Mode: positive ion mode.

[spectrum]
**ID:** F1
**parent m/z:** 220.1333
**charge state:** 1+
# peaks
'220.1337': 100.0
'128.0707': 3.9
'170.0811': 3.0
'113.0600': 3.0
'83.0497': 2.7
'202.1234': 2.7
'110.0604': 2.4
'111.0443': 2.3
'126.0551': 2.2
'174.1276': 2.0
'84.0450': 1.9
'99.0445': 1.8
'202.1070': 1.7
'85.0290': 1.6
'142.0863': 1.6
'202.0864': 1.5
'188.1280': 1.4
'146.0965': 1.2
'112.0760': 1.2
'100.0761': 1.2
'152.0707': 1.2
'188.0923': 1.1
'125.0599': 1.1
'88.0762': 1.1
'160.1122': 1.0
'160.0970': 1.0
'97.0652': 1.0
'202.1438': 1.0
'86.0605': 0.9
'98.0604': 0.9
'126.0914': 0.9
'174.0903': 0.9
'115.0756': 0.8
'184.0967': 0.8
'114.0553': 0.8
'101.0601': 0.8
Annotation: Ion formula C13H18NO2+; adduct and structure open. Eluted at 0.6 min.
Assigned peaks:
  83.0497 C5H7O+ (loss of C8H11NO)
  84.0450 C4H6NO+ (loss of C9H12O)
  85.0290 C4H5O2+ (loss of C9H13N)
  86.0605 C4H8NO+ (loss of C9H10O)
  88.0762 C4H10NO+ (loss of C9H8O)
  97.0652 C6H9O+ (loss of C7H9NO)
  98.0604 C5H8NO+ (loss of C8H10O)
  99.0445 C5H7O2+ (loss of C8H11N)
  100.0761 C5H10NO+ (loss of C8H8O)
  101.0601 C5H9O2+ (loss of C8H9N)
  110.0604 C6H8NO+ (loss of C7H10O)
  111.0443 C6H7O2+ (loss of C7H11N)
  112.0760 C6H10NO+ (loss of C7H8O)
  113.0600 C6H9O2+ (loss of C7H9N)
  114.0553 C5H8NO2+ (loss of C8H10)
  115.0756 C6H11O2+ (loss of C7H7N)
  125.0599 C7H9O2+ (loss of C6H9N)
  126.0551 C6H8NO2+ (loss of C7H10)
  126.0914 C7H12NO+ (loss of C6H6O)
  128.0707 C6H10NO2+ (loss of C7H8)
  142.0863 C7H12NO2+ (loss of C6H6)
  146.0965 C10H12N+ (loss of C3H6O2)
  152.0707 C8H10NO2+ (loss of C5H8)
  160.1122 C11H14N+ (loss of C2H4O2)
  174.1276 C12H16N+ (loss of CH2O2)
  202.1234 C13H16NO+ (loss of H2O)
  220.1337 C13H18NO2+ precursor

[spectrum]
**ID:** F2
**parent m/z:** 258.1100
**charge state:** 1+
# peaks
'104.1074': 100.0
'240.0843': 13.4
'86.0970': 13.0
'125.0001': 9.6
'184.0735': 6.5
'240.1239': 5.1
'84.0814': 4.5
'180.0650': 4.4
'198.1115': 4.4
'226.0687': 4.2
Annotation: Ion formula C8H21NO6P+; adduct and structure open. Eluted at 0.6 min.
Assigned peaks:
  84.0814 C5H10N+ (loss of C3H11O6P)
  86.0970 C5H12N+ (loss of C3H9O6P)
  104.1074 C5H14NO+ (loss of C3H7O5P)
  125.0001 C2H6O4P+ (loss of C6H15NO2)
  184.0735 C5H15NO4P+ (loss of C3H6O2)

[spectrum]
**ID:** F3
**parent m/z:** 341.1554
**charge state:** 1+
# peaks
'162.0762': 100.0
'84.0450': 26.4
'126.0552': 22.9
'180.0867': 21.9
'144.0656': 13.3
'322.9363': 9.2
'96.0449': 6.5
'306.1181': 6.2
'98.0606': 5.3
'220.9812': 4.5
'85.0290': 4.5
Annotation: Ion C12H25N2O9+, likely [M+H]+ of C12H24N2O9; structure open. Eluted at 0.5 min.
Assigned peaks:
  84.0450 C4H6NO+
  85.0290 C4H5O2+
  96.0449 C5H6NO+
  98.0606 C5H8NO+
  126.0552 C6H8NO2+
  144.0656 C6H10NO3+ (loss of C6H15NO6)
  162.0762 C6H12NO4+ (loss of C6H13NO5)
  180.0867 C6H14NO5+ (loss of C6H11NO4)
  306.1181 C12H20NO8+ (loss of H2O + NH3)

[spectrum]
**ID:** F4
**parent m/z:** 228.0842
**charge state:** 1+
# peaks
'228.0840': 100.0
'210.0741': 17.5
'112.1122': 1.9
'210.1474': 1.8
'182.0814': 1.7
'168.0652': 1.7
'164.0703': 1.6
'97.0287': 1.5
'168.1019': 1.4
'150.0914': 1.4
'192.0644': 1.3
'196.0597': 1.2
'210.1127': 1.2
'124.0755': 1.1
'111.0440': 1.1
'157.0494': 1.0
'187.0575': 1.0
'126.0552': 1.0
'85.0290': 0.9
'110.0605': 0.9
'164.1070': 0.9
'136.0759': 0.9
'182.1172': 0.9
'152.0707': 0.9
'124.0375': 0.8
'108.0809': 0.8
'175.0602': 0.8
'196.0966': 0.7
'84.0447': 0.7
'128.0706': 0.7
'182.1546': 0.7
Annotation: Ion C8H15NNaO5+, likely [M+Na]+ of C8H15NO5; structure open. Eluted at 0.7 min.
Assigned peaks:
  84.0447 C4H6NO+ (loss of C4H9NaO4)
  85.0290 C4H5O2+ (loss of C4H10NNaO3)
  97.0287 C5H5O2+ (loss of C3H10NNaO3)
  108.0809 C7H10N+ (loss of CH5NaO5)
  110.0605 C6H8NO+ (loss of C2H7NaO4)
  111.0440 C6H7O2+ (loss of C2H8NNaO3)
  124.0375 C4H7NNaO2+ (loss of C4H8O3)
  124.0755 C7H10NO+ (loss of CH5NaO4)
  126.0552 C6H8NO2+ (loss of C2H7NaO3)
  128.0706 C6H10NO2+ (loss of C2H5NaO3)
  136.0759 C8H10NO+ (loss of H5NaO4)
  152.0707 C8H10NO2+ (loss of H5NaO3)
  157.0494 C7H9O4+ (loss of CH6NNaO)
  168.0652 C8H10NO3+ (loss of H5NaO2)
  175.0602 C7H11O5+ (loss of CH4NNa)
  187.0575 C6H12NaO5+ (loss of C2H3N)
  210.0741 C8H13NNaO4+ (loss of H2O)
  228.0840 C8H15NNaO5+ precursor

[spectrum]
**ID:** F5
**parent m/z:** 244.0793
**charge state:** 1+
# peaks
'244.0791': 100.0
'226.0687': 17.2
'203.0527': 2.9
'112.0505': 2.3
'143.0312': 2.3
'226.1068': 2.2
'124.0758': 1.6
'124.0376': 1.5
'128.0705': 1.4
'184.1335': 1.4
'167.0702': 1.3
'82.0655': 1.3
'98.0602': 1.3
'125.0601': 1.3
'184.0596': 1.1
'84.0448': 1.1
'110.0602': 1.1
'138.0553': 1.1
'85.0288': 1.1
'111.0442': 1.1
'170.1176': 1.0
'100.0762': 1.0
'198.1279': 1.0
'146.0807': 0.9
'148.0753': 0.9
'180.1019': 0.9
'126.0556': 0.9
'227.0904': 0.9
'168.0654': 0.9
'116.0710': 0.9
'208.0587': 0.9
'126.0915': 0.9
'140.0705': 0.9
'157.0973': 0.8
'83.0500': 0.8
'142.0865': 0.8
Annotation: Ion C8H15NNaO6+, likely [M+Na]+ of C8H15NO6; structure open. Class: Organooxygen compounds. Eluted at 0.7 min.
Assigned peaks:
  82.0655 C5H8N+ (loss of C3H7NaO6)
  83.0500 C5H7O+ (loss of C3H8NNaO5)
  84.0448 C4H6NO+ (loss of C4H9NaO5)
  85.0288 C4H5O2+ (loss of C4H10NNaO4)
  98.0602 C5H8NO+ (loss of C3H7NaO5)
  100.0762 C5H10NO+ (loss of C3H5NaO5)
  110.0602 C6H8NO+ (loss of C2H7NaO5)
  111.0442 C6H7O2+ (loss of C2H8NNaO4)
  116.0710 C5H10NO2+ (loss of C3H5NaO4)
  124.0376 C4H7NNaO2+ (loss of C4H8O4)
  124.0758 C7H10NO+ (loss of CH5NaO5)
  125.0601 C7H9O2+ (loss of CH6NNaO4)
  126.0556 C6H8NO2+ (loss of C2H7NaO4)
  126.0915 C7H12NO+ (loss of CH3NaO5)
  128.0705 C6H10NO2+ (loss of C2H5NaO4)
  138.0553 C7H8NO2+ (loss of CH7NaO4)
  140.0705 C7H10NO2+ (loss of CH5NaO4)
  142.0865 C7H12NO2+ (loss of CH3NaO4)
  143.0312 C4H8NaO4+ (loss of C4H7NO2)
  146.0807 C6H12NO3+ (loss of C2H3NaO3)
  168.0654 C8H10NO3+ (loss of H5NaO3)
  203.0527 C6H12NaO6+ (loss of C2H3N)
  226.0687 C8H13NNaO5+ (loss of H2O)
  244.0791 C8H15NNaO6+ precursor
Ranked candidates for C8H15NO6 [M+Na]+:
  N-Acetyl-D-Mannosamine, CC(=O)NC(C=O)C(O)C(O)C(O)CO: 30%
  N-acetylglucosamine, CC(=O)NC1C(O)OC(CO)C(O)C1O: 15%
  not listed: 55%

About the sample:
Source given for the study: environmental samples
Acquired on: Q Exactive
Preparation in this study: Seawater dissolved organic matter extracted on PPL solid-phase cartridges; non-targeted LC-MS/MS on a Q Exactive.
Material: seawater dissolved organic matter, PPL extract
Extract: PPL solid-phase extraction
Setting: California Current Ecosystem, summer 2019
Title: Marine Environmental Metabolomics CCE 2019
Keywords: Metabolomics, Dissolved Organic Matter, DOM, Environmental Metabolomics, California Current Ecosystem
